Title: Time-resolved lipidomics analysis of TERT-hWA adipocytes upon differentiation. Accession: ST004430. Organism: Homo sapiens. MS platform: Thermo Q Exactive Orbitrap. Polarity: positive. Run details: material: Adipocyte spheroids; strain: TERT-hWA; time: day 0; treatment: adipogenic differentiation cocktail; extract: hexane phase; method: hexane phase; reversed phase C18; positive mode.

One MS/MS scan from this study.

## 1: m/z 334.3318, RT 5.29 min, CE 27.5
(57.071,790) "C4H9+", (59.050,359) "C3H7O+", (71.086,999) "C5H11+", (80.949,289), (82.946,109), (85.102,543) "C6H13+", (97.006,280), (99.118,82) "C7H15+", (101.097,119) "C6H13O+", (107.071,85) "C4H11O3+"
Call: Ion formula C19H44NO3+; adduct and structure open. This ion alone may not settle the call. Estimated probability 0.97.
